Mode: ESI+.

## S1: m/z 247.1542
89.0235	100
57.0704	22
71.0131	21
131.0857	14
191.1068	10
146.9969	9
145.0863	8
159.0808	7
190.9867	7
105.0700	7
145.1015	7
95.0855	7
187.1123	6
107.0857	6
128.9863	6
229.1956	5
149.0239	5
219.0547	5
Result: Likely formula C12H22O5 ([M+H]+, ion C12H23O5+). (p = 0.97). It comes off at 4.4 min.
Structure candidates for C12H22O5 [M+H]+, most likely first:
  23% dibutyl (s)-malate, CCCCOC(=O)CC(O)C(=O)OCCCC
  77% other
Fragment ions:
  57.0704: C4H9+
  71.0131: C3H3O2+
  89.0235: C3H5O3+
  95.0855: C7H11+
  105.0700: C8H9+
  107.0857: C8H11+
  131.0857: C10H11+
  145.0863: C7H13O3+
  145.1015: C11H13+
  159.0808: C11H11O+ (loss of CH12O4)

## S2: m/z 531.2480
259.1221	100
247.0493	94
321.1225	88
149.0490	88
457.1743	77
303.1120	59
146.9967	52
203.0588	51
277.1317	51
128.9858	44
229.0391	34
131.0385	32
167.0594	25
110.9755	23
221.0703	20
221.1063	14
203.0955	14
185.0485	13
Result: Not annotated. It comes off at 4.3 min.

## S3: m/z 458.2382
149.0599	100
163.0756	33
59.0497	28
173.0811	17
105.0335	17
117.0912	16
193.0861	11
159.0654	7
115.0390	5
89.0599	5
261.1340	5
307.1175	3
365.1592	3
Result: Likely formula C22H32O9 ([M+NH4]+, ion C22H36NO9+). Likely class: Benzene and substituted derivatives. (p = 0.96). It comes off at 4.4 min.
Fragment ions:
  59.0497: C3H7O+
  89.0599: C4H9O2+
  105.0335: C7H5O+
  115.0390: C5H7O3+
  117.0912: C6H13O2+
  149.0599: C9H9O2+
  159.0654: C7H11O4+
  163.0756: C10H11O2+
  173.0811: C8H13O4+
  193.0861: C11H13O3+
  261.1340: C12H21O6+

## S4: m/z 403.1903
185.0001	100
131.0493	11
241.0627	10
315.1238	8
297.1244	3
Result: Unknown. It comes off at 4.3 min.

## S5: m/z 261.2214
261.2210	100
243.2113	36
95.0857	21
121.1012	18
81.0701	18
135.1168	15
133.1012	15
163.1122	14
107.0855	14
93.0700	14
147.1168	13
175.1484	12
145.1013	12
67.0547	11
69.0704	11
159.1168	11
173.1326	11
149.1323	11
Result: The ion is C18H29O+. Likely class: Fatty Acyls. (p = 1.00). It comes off at 4.4 min.
Fragment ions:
  67.0547: C5H7+
  69.0704: C5H9+
  81.0701: C6H9+
  93.0700: C7H9+
  95.0857: C7H11+
  107.0855: C8H11+
  121.1012: C9H13+
  133.1012: C10H13+
  135.1168: C10H15+
  145.1013: C11H13+
  147.1168: C11H15+
  149.1323: C11H17+
  159.1168: C12H15+
  163.1122: C11H15O+ (loss of C7H14)
  173.1326: C13H17+ (loss of C5H12O)
  175.1484: C13H19+ (loss of C5H10O)
  243.2113: C18H27+ (loss of H2O)
  261.2210: precursor

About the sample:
Species: Homo sapiens
MS platform: Q Exactive
Study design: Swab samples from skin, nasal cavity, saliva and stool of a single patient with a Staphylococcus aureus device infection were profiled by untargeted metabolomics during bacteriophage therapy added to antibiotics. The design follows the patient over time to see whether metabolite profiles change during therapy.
Time: day 2
Clinical group: Staphylococcus aureus device infection
Extract: methanol-water (4:1)
Method: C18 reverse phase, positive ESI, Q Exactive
Material: saliva swab
Treatment: bacteriophage therapy with antibiotics
Project: Bacteriophage
Accession: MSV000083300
